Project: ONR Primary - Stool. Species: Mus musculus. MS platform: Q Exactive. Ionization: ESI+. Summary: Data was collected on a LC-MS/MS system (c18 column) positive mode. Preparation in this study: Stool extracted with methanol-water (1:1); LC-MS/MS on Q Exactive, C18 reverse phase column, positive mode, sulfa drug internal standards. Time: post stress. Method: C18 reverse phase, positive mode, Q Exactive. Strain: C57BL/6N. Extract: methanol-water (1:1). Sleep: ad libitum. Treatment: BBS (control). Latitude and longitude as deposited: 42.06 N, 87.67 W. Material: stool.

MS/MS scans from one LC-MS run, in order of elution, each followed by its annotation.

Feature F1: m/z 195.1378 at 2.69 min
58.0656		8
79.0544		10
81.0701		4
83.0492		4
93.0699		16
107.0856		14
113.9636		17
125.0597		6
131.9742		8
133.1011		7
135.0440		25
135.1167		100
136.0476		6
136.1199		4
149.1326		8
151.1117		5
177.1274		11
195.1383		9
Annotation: Ion formula C12H19O2+; adduct and structure open. Estimated probability 1.00.
Peak formulas, by exact mass: 79.0544 C6H7+ (loss of C6H12O2); 81.0701 C6H9+ (loss of C6H10O2); 83.0492 C5H7O+ (loss of C7H12O); 93.0699 C7H9+ (loss of C5H10O2); 107.0856 C8H11+ (loss of C4H8O2); 125.0597 C7H9O2+ (loss of C5H10); 133.1011 C10H13+ (loss of C2H6O2); 135.1167 C10H15+ (loss of C2H4O2); 149.1326 C11H17+ (loss of CH2O2); 151.1117 C10H15O+ (loss of C2H4O); 177.1274 C12H17O+ (loss of H2O); 195.1383 precursor

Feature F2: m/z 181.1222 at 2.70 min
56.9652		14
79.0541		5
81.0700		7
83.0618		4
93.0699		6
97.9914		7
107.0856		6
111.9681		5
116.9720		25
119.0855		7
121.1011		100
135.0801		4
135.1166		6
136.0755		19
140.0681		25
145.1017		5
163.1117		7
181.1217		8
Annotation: Ion formula C11H17O2+; adduct and structure open. May be an in-source fragment. Estimated probability 1.00.
Peak formulas, by exact mass: 79.0541 C6H7+ (loss of C5H10O2); 81.0700 C6H9+ (loss of C5H8O2); 93.0699 C7H9+ (loss of C4H8O2); 107.0856 C8H11+ (loss of C3H6O2); 119.0855 C9H11+ (loss of C2H6O2); 121.1011 C9H13+ (loss of C2H4O2); 135.0801 C9H11O+ (loss of C2H6O); 135.1166 C10H15+ (loss of CH2O2); 145.1017 C11H13+ (loss of 2 H2O); 163.1117 C11H15O+ (loss of H2O); 181.1217 precursor

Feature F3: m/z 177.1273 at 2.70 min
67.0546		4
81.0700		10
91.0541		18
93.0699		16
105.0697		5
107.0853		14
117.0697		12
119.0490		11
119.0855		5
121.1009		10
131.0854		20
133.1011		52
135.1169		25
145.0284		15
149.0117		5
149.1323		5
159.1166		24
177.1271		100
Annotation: Ion formula C12H17O+; adduct and structure open. Estimated probability 1.00.
Peak formulas, by exact mass: 67.0546 C5H7+ (loss of C7H10O); 81.0700 C6H9+ (loss of C6H8O); 91.0541 C7H7+ (loss of C5H10O); 93.0699 C7H9+ (loss of C5H8O); 105.0697 C8H9+ (loss of C4H8O); 107.0853 C8H11+ (loss of C4H6O); 117.0697 C9H9+ (loss of C3H8O); 119.0490 C8H7O+ (loss of C4H10); 119.0855 C9H11+ (loss of C3H6O); 121.1009 C9H13+ (loss of C3H4O); 131.0854 C10H11+ (loss of C2H6O); 133.1011 C10H13+ (loss of C2H4O); 135.1169 C10H15+ (loss of C2H2O); 149.1323 C11H17+ (loss of CO); 159.1166 C12H15+ (loss of H2O); 177.1271 precursor
